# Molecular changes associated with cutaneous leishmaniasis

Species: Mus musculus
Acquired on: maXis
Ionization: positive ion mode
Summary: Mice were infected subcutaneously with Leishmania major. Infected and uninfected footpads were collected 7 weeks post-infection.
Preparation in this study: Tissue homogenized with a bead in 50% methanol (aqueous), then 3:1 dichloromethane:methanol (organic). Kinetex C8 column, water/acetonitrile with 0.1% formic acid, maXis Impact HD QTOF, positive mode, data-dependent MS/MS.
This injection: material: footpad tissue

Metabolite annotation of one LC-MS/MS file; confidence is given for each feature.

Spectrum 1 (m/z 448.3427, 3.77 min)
(448.343 51.3) C27H46NO4+ (precursor)
(311.256 5.6) C19H35O3+ (C8H11NO lost)
(280.264 4.6) C18H34NO+ (C9H12O3 lost)
(163.113 3.8)
(145.101 3.2)
(144.102 5.4) C7H14NO2+
(135.116 4.1) C10H15+
(135.081 3.0)
(129.078 5.9)
(125.002 4.5)
(121.101 3.9)
(119.083 7.1)
(117.070 3.1)
(109.099 5.8)
(105.069 4.5) C8H9+
(105.046 5.1)
(95.086 11.6) C7H11+
(93.072 4.4)
(91.054 15.1) C7H7+
(85.029 100.0) C4H5O2+
(84.082 14.3) C5H10N+
(81.070 14.9) C6H9+
(79.055 21.3) C6H7+
Call: Composition C27H46NO4+; not identified further.

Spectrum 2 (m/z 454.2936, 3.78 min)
(454.297 17.3) C21H45NO7P+ (precursor)
(436.279 5.8) C21H43NO6P+ (H2O lost)
(314.276 12.3)
(313.275 100.0) C19H37O3+ (C2H8NO4P lost)
(312.259 4.2)
(311.262 11.1)
(300.161 3.1)
(283.280 6.4)
(282.279 15.1) C18H36NO+ (C3H9O6P lost)
(227.211 3.4)
(218.085 3.1)
(210.187 5.9) C13H24NO+
(184.074 6.6) C5H15NO4P+
(155.009 5.6)
(124.999 3.1)
(123.116 9.7) C9H15+
(98.985 24.8) H4O4P+
(95.084 6.1) C7H11+
(93.073 4.0)
(87.057 3.3)
(85.102 8.4) C6H13+
(83.086 8.8) C6H11+
(81.069 4.4) C6H9+
Call: Composition C21H45NO7P+; not identified further. Class: Glycerophospholipids.

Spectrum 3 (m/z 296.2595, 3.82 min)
(296.257 31.0) C18H34NO2+ (precursor)
(279.233 25.4) C18H31O2+ (NH3 lost)
(261.224 20.3) C18H29O+ (H2O + NH3 lost)
(256.006 26.4)
(233.927 18.7)
(214.940 22.8)
(199.939 24.1)
(184.069 16.7)
(141.127 17.2) C9H17O+ (C9H17NO lost)
(127.113 28.0) C8H15O+ (C10H19NO lost)
(125.000 17.9)
(123.118 20.3) C9H15+ (C9H19NO2 lost)
(121.105 23.3)
(119.086 23.8) C9H11+ (C9H23NO2 lost)
(117.069 16.7) C9H9+ (C9H25NO2 lost)
(109.102 29.7) C8H13+ (C10H21NO2 lost)
(107.090 15.6)
(105.044 54.3)
(102.093 49.0) C5H12NO+ (C13H22O lost)
(95.086 60.5) C7H11+
(93.070 43.8) C7H9+
(91.055 24.4) C7H7+
(86.098 43.3) C5H12N+
(84.079 20.3)
(83.086 40.3) C6H11+
(82.074 19.0)
(81.070 100.0) C6H9+
(79.055 62.3) C6H7+
Call: Composition C18H34NO2+; not identified further.

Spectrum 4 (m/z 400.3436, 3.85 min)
(400.342 24.8) C23H46NO4+ (precursor)
(398.242 14.6)
(341.268 4.0)
(144.104 5.4) C7H14NO2+
(86.031 3.2)
(85.029 100.0) C4H5O2+
(84.082 3.1)
Call: [M+H]+ of CAR 16:0, C23H45NO4 (rule-based lipid annotation).

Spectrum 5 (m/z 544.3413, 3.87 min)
(544.336 12.8) C28H51NO7P+ (precursor)
(185.077 4.5)
(184.074 100.0) C5H15NO4P+
(125.001 58.5) C2H6O4P+
(104.107 42.5) C5H14NO+
(98.984 7.2) H4O4P+
(86.097 60.9) C5H12N+
(79.055 5.5) C6H7+
Call: lysophosphatidylcholine; LPC 20:4; C28H50NO7P; [M+H]+. Double-bond position and branching are not determined.

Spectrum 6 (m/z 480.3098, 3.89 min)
(480.303 5.7)
(340.294 12.3)
(339.288 100.0) C21H39O3+ (C2H8NO4P lost)
(337.272 7.3) C21H37O3+ (C2H10NO4P lost)
(309.293 3.2)
(308.292 12.3)
(306.273 3.0)
(265.252 4.1) C18H33O+
(205.196 4.2) C15H25+
(184.072 19.3)
(135.117 3.6)
(125.000 27.6) C2H6O4P+
(124.012 3.2)
(123.118 3.1)
(121.098 4.1)
(109.100 6.6) C8H13+
(107.085 4.0) C8H11+
(104.106 28.6) C5H14NO+
(98.984 21.2) H4O4P+
(95.085 15.8) C7H11+
(95.049 3.7)
(93.068 9.0)
(91.056 5.9)
(86.097 39.6) C5H12N+
(85.100 3.1)
(83.086 20.1) C6H11+
(81.069 8.8) C6H9+
(79.054 12.2) C6H7+
Call: Composition C23H47NO7P+; not identified further. Class: Glycerophospholipids.

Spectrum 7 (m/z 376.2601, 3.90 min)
(376.259 100.0) C21H34N3O3+ (precursor)
(372.655 2.0)
(343.076 2.3)
(303.187 7.0)
(302.189 20.4) C17H24N3O2+ (C4H10O lost)
(293.188 11.3)
(292.202 20.1) C16H26N3O2+ (C5H8O lost)
(276.180 2.6)
(275.174 16.7) C16H23N2O2+ (C5H11NO lost)
(219.111 2.0)
(218.129 5.6) C12H16N3O+ (C9H18O2 lost)
(209.130 12.4) C11H17N2O2+ (C10H17NO lost)
(208.144 5.0) C11H18N3O+ (C10H16O2 lost)
(191.118 3.7) C11H15N2O+ (C10H19NO2 lost)
(184.072 2.5) C7H10N3O3+ (C14H24 lost)
(176.136 2.5)
(156.027 2.6)
(132.992 2.6)
(131.085 2.7) C10H11+
(130.047 2.1)
(126.055 4.3) C6H8NO2+
(125.069 11.8)
(124.087 8.7) C6H10N3+
(123.972 2.4)
(84.046 2.0) C4H6NO+
(83.052 1.9)
(81.071 2.9) C6H9+
(79.052 3.4)
Call: Composition C21H34N3O3+; not identified further. Class: Benzene and substituted derivatives. Possibly formed in the source.

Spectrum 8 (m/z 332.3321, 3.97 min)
(332.334 16.6) C23H42N+ (precursor)
(240.268 15.1) C16H34N+ (C7H8 lost)
(95.084 3.1)
(92.057 5.4)
(91.054 100.0) C7H7+
Call: Benzyl-dimethyl-tetradecylammonium, CCCCCCCCCCCCCC[N+](C)(C)Cc1ccccc1 or a close isomer (C23H42N, [M]+). Class: Benzene and substituted derivatives.
Chance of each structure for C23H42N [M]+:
Benzyl-dimethyl-tetradecylammonium, CCCCCCCCCCCCCC[N+](C)(C)Cc1ccccc1 (0.93)
other (0.07)

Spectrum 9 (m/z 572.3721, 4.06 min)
(572.374 12.3) C30H55NO7P+ (precursor)
(570.351 3.9)
(258.113 3.8)
(185.077 10.3)
(184.074 100.0) C5H15NO4P+
(166.062 3.8)
(125.000 58.5) C2H6O4P+
(105.112 3.4)
(104.107 31.7) C5H14NO+
(98.985 8.5) H4O4P+
(93.071 3.2)
(91.055 5.0) C7H7+
(86.097 46.6) C5H12N+
(81.070 3.0)
Call: LPC 22:4, C30H54NO7P, [M+H]+; lysophosphatidylcholine by its class-specific fragments.

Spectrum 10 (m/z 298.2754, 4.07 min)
(298.277 5.4) C18H36NO2+ (precursor)
(263.239 11.0) C18H31O+ (H2O + NH3 lost)
(165.130 5.1)
(149.134 6.7) C11H17+ (C7H19NO2 lost)
(147.117 7.6) C11H15+ (C7H21NO2 lost)
(123.116 8.7) C9H15+ (C9H21NO2 lost)
(121.101 16.4) C9H13+ (C9H23NO2 lost)
(120.091 8.4)
(119.087 5.5) C9H11+ (C9H25NO2 lost)
(117.071 5.4) C9H9+ (C9H27NO2 lost)
(112.115 8.7)
(109.102 15.8) C8H13+ (C10H23NO2 lost)
(109.063 8.5)
(107.085 8.7) C8H11+ (C10H25NO2 lost)
(106.074 6.2)
(105.071 7.3) C8H9+ (C10H27NO2 lost)
(105.046 7.8)
(97.065 6.3) C6H9O+
(95.086 48.7) C7H11+
(93.070 22.3) C7H9+
(91.055 13.5) C7H7+
(86.062 9.6) C4H8NO+
(84.082 7.9) C5H10N+
(83.085 18.6) C6H11+
(82.074 14.5)
(81.070 100.0) C6H9+
(81.033 11.3) C5H5O+
(79.054 38.9) C6H7+
Call: Composition C18H36NO2+; not identified further.

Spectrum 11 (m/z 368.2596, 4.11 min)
(368.259 100.0) C24H34NO2+ (precursor)
(288.195 5.2) C18H26NO2+ (C6H8 lost)
(216.169 6.9)
(198.132 4.8)
(175.137 5.7)
(172.114 7.1) C12H14N+ (C12H20O2 lost)
(169.101 4.9) C13H13+ (C11H21NO2 lost)
(160.115 5.2)
(158.099 4.2)
(148.115 4.8)
(146.097 15.0) C10H12N+
(145.099 8.9)
(144.080 7.0) C10H10N+
(141.070 4.8) C11H9+
(134.095 6.4)
(132.075 5.2)
(131.088 13.2)
(129.070 8.4) C10H9+
(122.097 10.9) C8H12N+
(119.086 6.8) C9H11+
(117.071 6.9) C9H9+
(105.071 16.5) C8H9+
(96.080 4.2) C6H10N+
(95.086 7.5) C7H11+
(93.072 8.3)
(91.056 5.3) C7H7+
(81.071 4.2) C6H9+
(79.054 24.0) C6H7+
Call: Composition C24H34NO2+; not identified further. This ion alone may not settle the call.

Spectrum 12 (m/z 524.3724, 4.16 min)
(524.367 3.6) C26H55NO7P+ (precursor)
(185.076 6.2)
(184.074 100.0) C5H15NO4P+
(125.000 47.5) C2H6O4P+
(104.107 16.5) C5H14NO+
(98.984 8.4) H4O4P+
(87.099 3.0)
(86.097 54.3) C5H12N+
Call: LPC 18:0, C26H54NO7P, [M+H]+; lysophosphatidylcholine by its class-specific fragments.

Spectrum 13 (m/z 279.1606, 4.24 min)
(261.221 6.2)
(201.045 5.9)
(198.972 5.7)
(174.994 3.7)
(149.024 100.0) C8H5O3+ (C8H18O lost)
(147.119 8.3)
(136.930 4.0)
(133.102 7.1) C10H13+ (C6H10O4 lost)
(131.085 3.1)
(128.163 3.5)
(122.030 3.9)
(121.031 9.5)
(111.047 3.4)
(109.100 8.3)
(107.086 8.7) C8H11+ (C8H12O4 lost)
(106.050 3.1)
(105.074 5.2)
(105.042 5.9)
(95.087 5.5) C7H11+ (C9H12O4 lost)
(93.069 6.5) C7H9+ (C9H14O4 lost)
(91.055 3.2)
(81.960 3.3)
(81.070 18.8) C6H9+ (C10H14O4 lost)
(81.034 3.5)
(79.054 11.5) C6H7+
Call: Ion C16H23O4+, likely [M+H]+ of C16H22O4; structure open. Class: Benzene and substituted derivatives.
Chance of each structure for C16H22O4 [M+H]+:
Dibutyl phthalate, CCCCOC(=O)c1ccccc1C(=O)OCCCC (0.06)
Diisobutyl phthalate, CC(C)COC(=O)c1ccccc1C(=O)OCC(C)C (0.04)
Octyl hydrogen phthalate, CCCCCCCCOC(=O)c1ccccc1C(=O)O (0.04)
other (0.86)

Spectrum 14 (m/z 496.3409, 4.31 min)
(496.340 23.2) C24H51NO7P+ (precursor)
(478.323 5.3)
(376.263 7.8) C19H39NO4P+ (C5H12O3 lost)
(258.109 3.6)
(200.200 3.1)
(185.077 8.0)
(184.074 100.0) C5H15NO4P+
(166.063 3.5)
(124.999 42.7) C2H6O4P+
(104.107 32.9) C5H14NO+
(98.986 8.5)
(89.059 6.2)
(86.097 43.4) C5H12N+
(85.102 4.8) C6H13+
(83.084 3.0)
Call: Fragments are those of a lysophosphatidylcholine. Mass fits LPC 16:0, C24H50NO7P, as [M+H]+.

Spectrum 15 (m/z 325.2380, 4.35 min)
(314.030 6.9)
(307.228 8.8) C19H31O3+ (H2O lost)
(306.283 8.3)
(294.222 19.3)
(293.211 100.0) C18H29O3+ (CH4O lost)
(275.197 7.9)
(189.132 9.4)
(186.222 24.2)
(177.129 14.1) C12H17O+ (C7H16O3 lost)
(154.124 7.8)
(153.120 6.9)
(142.999 12.3)
(142.017 6.9)
(131.003 6.7)
(129.103 6.7)
(129.077 9.9)
(121.064 15.5) C8H9O+
(119.086 9.4) C9H11+
(105.070 19.3) C8H9+
(105.047 9.0)
(95.085 20.4) C7H11+
(93.070 19.7) C7H9+
(91.054 26.5) C7H7+
(83.086 13.0) C6H11+
(83.048 11.0) C5H7O+
(81.070 29.8) C6H9+
(81.034 10.3) C5H5O+
(79.055 65.7) C6H7+
Call: Ion C19H33O4+, likely [M+H]+ of C19H32O4; structure open.

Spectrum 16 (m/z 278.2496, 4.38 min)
(278.251 16.4) C18H32NO+ (precursor)
(262.218 7.0) C17H28NO+ (CH4 lost)
(261.224 17.7)
(243.211 10.8) C18H27+ (H2O + NH3 lost)
(217.192 4.5)
(173.134 7.4)
(163.150 20.5)
(149.023 9.2)
(145.100 6.1) C11H13+ (C7H19NO lost)
(136.933 4.8)
(135.114 6.5)
(133.103 6.0)
(121.104 8.7)
(121.030 4.5)
(119.088 6.5)
(117.070 5.8) C9H9+ (C9H23NO lost)
(105.069 13.7) C8H9+ (C10H23NO lost)
(105.047 15.3)
(100.075 8.1) C5H10NO+ (C13H22 lost)
(95.085 47.4) C7H11+ (C11H21NO lost)
(93.069 31.1) C7H9+ (C11H23NO lost)
(91.054 21.5) C7H7+ (C11H25NO lost)
(87.065 6.4)
(82.075 8.8)
(81.070 100.0) C6H9+ (C12H23NO lost)
(81.028 4.9)
(79.054 38.2) C6H7+ (C12H25NO lost)
(77.041 8.1)
Call: Composition C18H32NO+; not identified further.

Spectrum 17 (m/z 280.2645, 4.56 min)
(280.263 15.2) C18H34NO+ (precursor)
(263.238 20.2) C18H31O+ (NH3 lost)
(245.227 8.3) C18H29+ (H2O + NH3 lost)
(161.134 7.1)
(149.024 4.5)
(147.117 4.8) C11H15+ (C7H19NO lost)
(135.119 5.9)
(133.102 10.4) C10H13+ (C8H21NO lost)
(123.115 5.2)
(121.102 4.7) C9H13+ (C9H21NO lost)
(119.086 10.7) C9H11+ (C9H23NO lost)
(111.117 6.0) C8H15+ (C10H19NO lost)
(109.101 24.1) C8H13+ (C10H21NO lost)
(107.086 11.5) C8H11+ (C10H23NO lost)
(105.072 9.2)
(105.045 5.3)
(100.076 6.4) C5H10NO+ (C13H24 lost)
(97.102 8.2) C7H13+ (C11H21NO lost)
(97.065 7.1) C6H9O+ (C12H25N lost)
(96.089 5.6)
(95.085 84.2) C7H11+ (C11H23NO lost)
(93.070 32.3) C7H9+ (C11H25NO lost)
(91.054 15.9) C7H7+ (C11H27NO lost)
(86.098 4.6) C5H12N+ (C13H22O lost)
(84.081 5.2) C5H10N+ (C13H24O lost)
(83.085 32.9) C6H11+ (C12H23NO lost)
(81.070 100.0) C6H9+ (C12H25NO lost)
(79.054 34.3) C6H7+
Call: Composition C18H34NO+; not identified further.

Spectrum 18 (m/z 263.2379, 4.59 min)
(263.242 14.6)
(251.914 5.2)
(245.227 8.9) C18H29+ (H2O lost)
(230.852 6.0)
(191.959 5.8)
(189.012 4.5)
(149.135 4.8)
(137.134 4.3) C10H17+ (C8H14O lost)
(135.119 6.2)
(134.958 6.0)
(133.104 6.2)
(123.110 6.9)
(123.087 6.2)
(119.086 10.5) C9H11+ (C9H20O lost)
(109.102 6.4) C8H13+ (C10H18O lost)
(109.086 5.7)
(105.068 5.8)
(105.047 13.2)
(104.963 5.3)
(96.091 6.9)
(95.087 35.1) C7H11+ (C11H20O lost)
(94.923 7.4)
(94.076 4.8)
(93.069 10.7) C7H9+ (C11H22O lost)
(92.058 4.3)
(91.055 22.9) C7H7+ (C11H24O lost)
(81.070 100.0) C6H9+ (C12H22O lost)
(79.053 15.1) C6H7+ (C12H24O lost)
Call: Composition C18H31O+; not identified further. Possibly formed in the source.

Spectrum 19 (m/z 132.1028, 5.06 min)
(93.051 4.5)
(90.056 17.8) C3H8NO2+ (C3H6 lost)
(86.098 100.0) C5H12N+ (CH2O2 lost)
(79.021 14.0)
Call: Ion C6H14NO2+, likely [M+H]+ of C6H13NO2; structure open. Class: Carboxylic acids and derivatives.
Chance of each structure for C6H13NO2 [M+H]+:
Isoleucine, CCC(C)C(N)C(=O)O (0.27)
Leucine, CC(C)CC(N)C(=O)O (0.05)
2-(propylamino)propanoic acid, CCCNC(C)C(=O)O (0.03)
other (0.65)

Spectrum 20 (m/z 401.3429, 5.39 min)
(401.343 84.7) C27H45O2+ (precursor)
(383.332 18.9) C27H43O+ (H2O lost)
(184.076 12.9)
(175.114 13.2)
(173.136 12.0)
(169.102 10.7) C13H13+
(161.095 11.0) C11H13O+
(160.086 17.6)
(157.101 13.1) C12H13+
(147.118 15.0) C11H15+
(145.098 13.2)
(142.076 9.7)
(135.118 20.3) C10H15+
(135.085 11.9)
(133.099 12.8)
(131.086 25.1) C10H11+
(121.102 17.6) C9H13+
(119.086 30.8) C9H11+
(117.071 10.9) C9H9+
(109.098 15.3)
(107.085 23.3) C8H11+
(105.071 14.9) C8H9+
(95.086 54.6) C7H11+
(93.070 20.3) C7H9+
(91.054 10.7) C7H7+
(83.087 14.4)
(81.070 100.0) C6H9+
(79.056 30.0) C6H7+
Call: Ion C27H45O2+, likely [M+H]+ of C27H44O2; structure open. Class: Steroids and steroid derivatives.
Chance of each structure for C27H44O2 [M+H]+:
7-Oxocholesterol, CC(C)CCCC(C)C1CCC2C3C(=O)C=C4CC(O)CCC4(C)C3CCC12C (0.32)
alfacalcidol, C=C1C(=CC=C2CCCC3(C)C2CCC3C(C)CCCC(C)C)CC(O)CC1O (0.12)
5.alpha.Cholest-7-ene-3.beta.ol-6-one, CC(C)CCCC(C)C1CCC2C3=CC(=O)C4CC(O)CCC4(C)C3CCC21C (0.10)
CC(C)CCCC(C)C1CCC2C3CCC4C(O)C(=O)C=CC4(C)C3CCC12C (0.09)
CC(C)CCCC(C)C1CCC2C3CCC4CC(=O)C(=O)CC4(C)C3CCC12C (0.04)
other (0.33)

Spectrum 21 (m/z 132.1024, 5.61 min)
(126.967 11.2)
(121.960 11.2)
(107.943 21.2)
(107.016 15.8)
(106.052 5.0)
(90.055 13.7) C3H8NO2+ (C3H6 lost)
(86.097 100.0) C5H12N+ (CH2O2 lost)
(86.032 10.8)
(79.002 20.3)
Call: Ion C6H14NO2+, likely [M+H]+ of C6H13NO2; structure open. Class: Carboxylic acids and derivatives.
Chance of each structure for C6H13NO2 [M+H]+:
Isoleucine, CCC(C)C(N)C(=O)O (0.30)
Leucine, CC(C)CC(N)C(=O)O (0.05)
2-(propylamino)propanoic acid, CCCNC(C)C(=O)O (0.04)
other (0.61)

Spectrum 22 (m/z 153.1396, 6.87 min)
(153.138 100.0) C9H17N2+ (precursor)
(125.106 12.1) C7H13N2+ (C2H4 lost)
(110.978 9.2)
(98.074 11.8)
(96.081 5.7) C6H10N+ (C3H7N lost)
(95.059 6.1) C5H7N2+ (C4H10 lost)
Call: Composition C9H17N2+; not identified further.

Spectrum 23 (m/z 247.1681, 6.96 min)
(247.167 15.0) C12H19N6+ (precursor)
(189.151 6.1)
(175.137 3.3)
(151.113 8.1)
(149.112 5.4)
(148.086 20.5) C8H10N3+ (C4H9N3 lost)
(146.981 4.3)
(144.082 5.6)
(134.977 4.3)
(124.087 100.0) C6H10N3+ (C6H9N3 lost)
(83.059 11.6) C4H7N2+ (C8H12N4 lost)
(81.070 4.5) C6H9+ (C6H10N6 lost)
Call: Composition C12H19N6+; not identified further.
